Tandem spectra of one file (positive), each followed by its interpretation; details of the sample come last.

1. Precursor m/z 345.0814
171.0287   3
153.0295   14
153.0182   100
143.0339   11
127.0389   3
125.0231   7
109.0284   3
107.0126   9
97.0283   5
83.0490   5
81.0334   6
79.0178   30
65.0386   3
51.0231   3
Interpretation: Ion formula C14H17O10+; adduct and structure open. Likely class: Organooxygen compounds. RT = 69 s Energy setting: 60.
Peak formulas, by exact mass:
79.0178: C5H3O+
81.0334: C5H5O+
83.0490: C5H7O+
97.0283: C5H5O2+
125.0231: C6H5O3+
143.0339: C6H7O4+
153.0182: C7H5O4+

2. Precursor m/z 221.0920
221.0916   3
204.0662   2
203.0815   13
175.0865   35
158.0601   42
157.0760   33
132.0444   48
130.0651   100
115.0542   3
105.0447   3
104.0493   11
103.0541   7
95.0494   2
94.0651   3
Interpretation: Likely formula C11H12N2O3 ([M+H]+, ion C11H13N2O3+). Likely class: Indoles and derivatives. RT = 71 s Energy setting: 60.
Peak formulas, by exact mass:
103.0541: C8H7+
104.0493: C7H6N+
130.0651: C9H8N+ (C2H5NO3 lost)
132.0444: C8H6NO+ (C3H7NO2 lost)
157.0760: C10H9N2+ (CH2O2 + H2O lost)
158.0601: C10H8NO+ (CH5NO2 lost)
175.0865: C10H11N2O+ (CH2O2 lost)
203.0815: C11H11N2O2+ (H2O lost)
221.0916: C11H13N2O3+ (precursor)
Chance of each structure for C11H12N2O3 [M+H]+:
Oxindolylalanine, NC(CC1C(=O)Nc2ccccc21)C(=O)O, p=0.39
2-amino-3-(3-hydroxyindol-3-yl)propanoic acid, NC(CC1(O)C=Nc2ccccc21)C(=O)O, p=0.05
2-(3-amino-2-oxo-3,4-dihydro-1H-quinolin-4-yl)acetic acid, NC1C(=O)Nc2ccccc2C1CC(=O)O, p=0.04
NC1CC2(O)C(O)c3ccccc3N2C1=O (in silico), p=0.03
not listed, p=0.49

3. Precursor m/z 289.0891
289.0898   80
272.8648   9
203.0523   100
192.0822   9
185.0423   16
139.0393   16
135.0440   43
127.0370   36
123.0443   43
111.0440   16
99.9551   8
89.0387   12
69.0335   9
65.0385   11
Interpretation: Likely formula C10H18O8 ([M+Na]+, ion C10H18NaO8+). RT = 77 s Energy setting: 60.
Peak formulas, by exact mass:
65.0385: C5H5+
69.0335: C4H5O+
89.0387: C7H5+
111.0440: C6H7O2+
123.0443: C7H7O2+
127.0370: C4H8NaO3+
135.0440: C8H7O2+
139.0393: C7H7O3+
185.0423: C6H10NaO5+
203.0523: C6H12NaO6+ (C4H6O2 lost)
289.0898: C10H18NaO8+ (precursor)
Chance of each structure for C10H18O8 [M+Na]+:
CC(C)(OC1OC(CO)C(O)C(O)C1O)C(=O)O, p=0.46
not listed, p=0.54

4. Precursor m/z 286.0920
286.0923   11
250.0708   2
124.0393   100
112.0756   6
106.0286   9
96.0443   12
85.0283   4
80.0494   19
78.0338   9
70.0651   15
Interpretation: Ion formula C12H16NO7+; adduct and structure open. RT = 85 s Energy setting: 60.
Peak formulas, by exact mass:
70.0651: C4H8N+
78.0338: C5H4N+
80.0494: C5H6N+
96.0443: C5H6NO+
106.0286: C6H4NO+
112.0756: C6H10NO+
124.0393: C6H6NO2+
286.0923: C12H16NO7+ (precursor)
Chance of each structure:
Buchananine, O=C(OCC1OC(O)C(O)C(O)C1O)c1cccnc1 as [M+H]+, p=0.25
O=CC(O)C(O)C(O)C(O)COC(=O)c1ccncc1 as [M+H]+, p=0.06
O=CC(O)C(O)C(O)C(O)COC(=O)c1cccnc1 as [M+H]+, p=0.05
N-Glucosylnicotinate, O=C(O)c1ccc[n+](C2OC(CO)C(O)C(O)C2O)c1 as [M]+, p=0.03
not listed, p=0.61

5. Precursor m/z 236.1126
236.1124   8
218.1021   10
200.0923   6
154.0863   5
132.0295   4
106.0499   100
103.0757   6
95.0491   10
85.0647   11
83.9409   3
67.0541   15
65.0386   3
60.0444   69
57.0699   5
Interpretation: Likely formula C9H17NO6 ([M+H]+, ion C9H18NO6+). RT = 85 s Energy setting: 60.
Peak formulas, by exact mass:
57.0699: C4H9+
60.0444: C2H6NO+
67.0541: C5H7+
85.0647: C5H9O+
95.0491: C6H7O+
103.0757: C5H11O2+
106.0499: C3H8NO3+
132.0295: C4H6NO4+
154.0863: C8H12NO2+ (CH6O4 lost)
200.0923: C9H14NO4+ (2 H2O lost)
218.1021: C9H16NO5+ (H2O lost)
236.1124: C9H18NO6+ (precursor)
Chance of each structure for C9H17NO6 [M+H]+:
CC(C)(CO)C(O)C(=O)NCC(O)C(=O)O (in silico), p=0.09
CC(C)(CO)C(O)C(=O)NC(CO)C(=O)O (in silico), p=0.03
not listed, p=0.88

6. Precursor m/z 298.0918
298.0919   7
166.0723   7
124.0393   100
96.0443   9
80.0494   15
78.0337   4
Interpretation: Likely formula C13H15NO7 ([M+H]+, ion C13H16NO7+). RT = 88 s Energy setting: 60.
Peak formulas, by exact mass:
78.0337: C5H4N+
80.0494: C5H6N+
96.0443: C5H6NO+
124.0393: C6H6NO2+
298.0919: C13H16NO7+ (precursor)
Chance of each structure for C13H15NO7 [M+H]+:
O=C(OC1CC(O)(C(=O)O)CC(O)C1O)c1cccnc1 (in silico), p=0.14
not listed, p=0.86

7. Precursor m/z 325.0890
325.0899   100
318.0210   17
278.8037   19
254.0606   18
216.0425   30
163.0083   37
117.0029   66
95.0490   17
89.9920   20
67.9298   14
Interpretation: Not annotated. RT = 89 s Energy setting: 60.

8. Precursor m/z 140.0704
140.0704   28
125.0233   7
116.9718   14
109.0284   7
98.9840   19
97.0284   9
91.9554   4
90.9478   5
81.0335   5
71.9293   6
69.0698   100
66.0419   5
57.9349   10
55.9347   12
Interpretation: Ion formula C7H10NO2+; adduct and structure open. RT = 90 s Energy setting: 60.
Peak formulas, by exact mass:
69.0698: C5H9+ (C2HNO2 lost)
81.0335: C5H5O+ (C2H5NO lost)
97.0284: C5H5O2+ (C2H5N lost)
109.0284: C6H5O2+ (CH5N lost)
140.0704: C7H10NO2+ (precursor)

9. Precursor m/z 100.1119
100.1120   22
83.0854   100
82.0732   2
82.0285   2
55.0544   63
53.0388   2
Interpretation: Ion formula C6H14N+; adduct and structure open. Likely class: Organonitrogen compounds. RT = 91 s Energy setting: 60.
Peak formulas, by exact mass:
55.0544: C4H7+ (C2H7N lost)
83.0854: C6H11+ (NH3 lost)
100.1120: C6H14N+ (precursor)

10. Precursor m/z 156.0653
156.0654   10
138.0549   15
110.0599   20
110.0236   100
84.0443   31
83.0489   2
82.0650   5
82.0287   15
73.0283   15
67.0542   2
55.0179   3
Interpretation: Likely formula C7H9NO3 ([M+H]+, ion C7H10NO3+). RT = 98 s Energy setting: 60.
Peak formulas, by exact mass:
73.0283: C3H5O2+ (C4H5NO lost)
82.0287: C4H4NO+ (C3H6O2 lost)
82.0650: C5H8N+ (C2H2O3 lost)
84.0443: C4H6NO+ (C3H4O2 lost)
110.0236: C5H4NO2+ (C2H6O lost)
110.0599: C6H8NO+ (CH2O2 lost)
138.0549: C7H8NO2+ (H2O lost)
156.0654: C7H10NO3+ (precursor)

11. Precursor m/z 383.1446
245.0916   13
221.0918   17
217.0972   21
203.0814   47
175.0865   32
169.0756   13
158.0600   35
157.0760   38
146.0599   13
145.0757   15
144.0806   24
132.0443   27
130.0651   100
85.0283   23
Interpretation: Likely formula C17H22N2O8 ([M+H]+, ion C17H23N2O8+). RT = 98 s Energy setting: 60.
Peak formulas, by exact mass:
85.0283: C4H5O2+
130.0651: C9H8N+
132.0443: C8H6NO+
144.0806: C10H10N+
145.0757: C9H9N2+
146.0599: C9H8NO+
157.0760: C10H9N2+
158.0600: C10H8NO+
169.0756: C11H9N2+
175.0865: C10H11N2O+
203.0814: C11H11N2O2+
217.0972: C12H13N2O2+
221.0918: C11H13N2O3+
245.0916: C13H13N2O3+

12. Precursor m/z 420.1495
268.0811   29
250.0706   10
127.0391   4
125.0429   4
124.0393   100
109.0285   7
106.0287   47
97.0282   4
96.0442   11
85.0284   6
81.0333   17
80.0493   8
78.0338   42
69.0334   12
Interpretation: Likely formula C17H25NO11 ([M+H]+, ion C17H26NO11+). Likely class: Fatty Acyls. RT = 99 s Energy setting: 60.
Peak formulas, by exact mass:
69.0334: C4H5O+
78.0338: C5H4N+
80.0493: C5H6N+
81.0333: C5H5O+
85.0284: C4H5O2+
96.0442: C5H6NO+
106.0287: C6H4NO+
109.0285: C6H5O2+
124.0393: C6H6NO2+
268.0811: C12H14NO6+
Chance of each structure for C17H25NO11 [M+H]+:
O=C(OCC1OC(OCC(O)C(O)C(O)CO)C(O)C(O)C1O)c1cccnc1 (in silico), p=0.16
O=C(OCC1OC(OC(C(O)CO)C(O)CO)C(O)C(O)C1O)c1cccnc1 (in silico), p=0.03
O=C(OCC1OC(OC(CO)C(O)C(O)CO)C(O)C(O)C1O)c1cccnc1 (in silico), p=0.03
not listed, p=0.78

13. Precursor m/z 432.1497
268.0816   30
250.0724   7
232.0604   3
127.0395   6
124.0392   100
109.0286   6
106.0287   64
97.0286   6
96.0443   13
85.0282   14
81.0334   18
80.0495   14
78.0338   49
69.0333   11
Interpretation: Ion formula C18H26NO11+; adduct and structure open. RT = 100 s Energy setting: 60.
Peak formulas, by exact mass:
69.0333: C4H5O+
78.0338: C5H4N+
80.0495: C5H6N+
81.0334: C5H5O+
85.0282: C4H5O2+
96.0443: C5H6NO+
97.0286: C5H5O2+
106.0287: C6H4NO+
109.0286: C6H5O2+
124.0392: C6H6NO2+
127.0395: C6H7O3+
268.0816: C12H14NO6+

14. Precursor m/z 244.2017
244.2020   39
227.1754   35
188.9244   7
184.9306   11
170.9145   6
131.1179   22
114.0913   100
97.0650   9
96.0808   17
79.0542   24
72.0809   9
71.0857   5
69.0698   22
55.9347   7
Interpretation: Ion formula C12H26N3O2+; adduct and structure open. RT = 103 s Energy setting: 60.
Peak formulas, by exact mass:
69.0698: C5H9+
71.0857: C5H11+
72.0809: C4H10N+
79.0542: C6H7+
96.0808: C6H10N+
97.0650: C6H9O+
114.0913: C6H12NO+
131.1179: C6H15N2O+
227.1754: C12H23N2O2+ (NH3 lost)
244.2020: C12H26N3O2+ (precursor)

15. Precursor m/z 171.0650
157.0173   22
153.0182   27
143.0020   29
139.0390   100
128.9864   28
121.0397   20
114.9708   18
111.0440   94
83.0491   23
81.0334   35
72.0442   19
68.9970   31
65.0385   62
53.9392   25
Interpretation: Likely formula C8H10O4 ([M+H]+, ion C8H11O4+). RT = 107 s Energy setting: 60.
Peak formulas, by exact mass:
65.0385: C5H5+
68.9970: C3HO2+
81.0334: C5H5O+ (C3H6O3 lost)
83.0491: C5H7O+ (C3H4O3 lost)
111.0440: C6H7O2+ (C2H4O2 lost)
139.0390: C7H7O3+ (CH4O lost)

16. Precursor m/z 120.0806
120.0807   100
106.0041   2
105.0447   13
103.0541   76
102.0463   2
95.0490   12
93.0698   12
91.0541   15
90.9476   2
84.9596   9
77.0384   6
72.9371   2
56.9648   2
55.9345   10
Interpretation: Ion formula C8H10N+; adduct and structure open. Possibly formed in the source. RT = 108 s Energy setting: 60.
Peak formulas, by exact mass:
77.0384: C6H5+ (C2H5N lost)
91.0541: C7H7+ (CH3N lost)
93.0698: C7H9+ (HCN lost)
103.0541: C8H7+ (NH3 lost)
120.0807: C8H10N+ (precursor)

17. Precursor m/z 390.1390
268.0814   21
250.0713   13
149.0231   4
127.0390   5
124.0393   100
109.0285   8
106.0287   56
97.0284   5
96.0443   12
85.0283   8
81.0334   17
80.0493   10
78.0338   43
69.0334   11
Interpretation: Ion formula C16H24NO10+; adduct and structure open. RT = 112 s Energy setting: 60.
Peak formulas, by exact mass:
69.0334: C4H5O+
78.0338: C5H4N+
80.0493: C5H6N+
81.0334: C5H5O+
85.0283: C4H5O2+
96.0443: C5H6NO+
97.0284: C5H5O2+
106.0287: C6H4NO+
109.0285: C6H5O2+
124.0393: C6H6NO2+
127.0390: C6H7O3+
149.0231: C8H5O3+
268.0814: C12H14NO6+

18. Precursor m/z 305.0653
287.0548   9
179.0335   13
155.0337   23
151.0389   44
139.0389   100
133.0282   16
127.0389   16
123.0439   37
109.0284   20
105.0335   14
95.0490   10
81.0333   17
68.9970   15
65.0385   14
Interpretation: Likely formula C15H12O7 ([M+H]+, ion C15H13O7+). RT = 114 s Energy setting: 60.
Peak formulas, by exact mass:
65.0385: C5H5+
68.9970: C3HO2+
81.0333: C5H5O+
95.0490: C6H7O+
105.0335: C7H5O+
109.0284: C6H5O2+
123.0439: C7H7O2+
127.0389: C6H7O3+
133.0282: C8H5O2+
139.0389: C7H7O3+
151.0389: C8H7O3+
155.0337: C7H7O4+
179.0335: C9H7O4+
287.0548: C15H11O6+ (H2O lost)

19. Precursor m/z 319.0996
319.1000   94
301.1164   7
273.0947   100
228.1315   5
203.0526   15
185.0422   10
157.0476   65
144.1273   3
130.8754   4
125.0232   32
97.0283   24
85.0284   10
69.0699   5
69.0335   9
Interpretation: Likely formula C11H20O9 ([M+Na]+, ion C11H20NaO9+). RT = 115 s Energy setting: 60.
Peak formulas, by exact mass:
69.0335: C4H5O+
69.0699: C5H9+
85.0284: C4H5O2+
97.0283: C5H5O2+
125.0232: C6H5O3+
157.0476: C5H10NaO4+
185.0422: C6H10NaO5+
203.0526: C6H12NaO6+
273.0947: C10H18NaO7+ (CH2O2 lost)
319.1000: C11H20NaO9+ (precursor)

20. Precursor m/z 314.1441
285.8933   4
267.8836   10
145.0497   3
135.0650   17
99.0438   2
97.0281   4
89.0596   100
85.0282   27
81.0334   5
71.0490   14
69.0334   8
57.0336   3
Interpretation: Likely formula C11H20O9 ([M+NH4]+, ion C11H24NO9+). RT = 116 s Energy setting: 60.
Peak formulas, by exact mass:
69.0334: C4H5O+
71.0490: C4H7O+
81.0334: C5H5O+
85.0282: C4H5O2+
89.0596: C4H9O2+
97.0281: C5H5O2+
135.0650: C5H11O4+

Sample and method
Species: Quercus ilex
Acquired on: Thermo Q Exactive Orbitrap
Sample: time: day 12; method: positive mode; treatment: control (watered, not inoculated); material: leaf; chromatography: Reversed phase; ACQUITY UPLC BEH C18 (100 x 2.1mm,1.7um)
Dataset: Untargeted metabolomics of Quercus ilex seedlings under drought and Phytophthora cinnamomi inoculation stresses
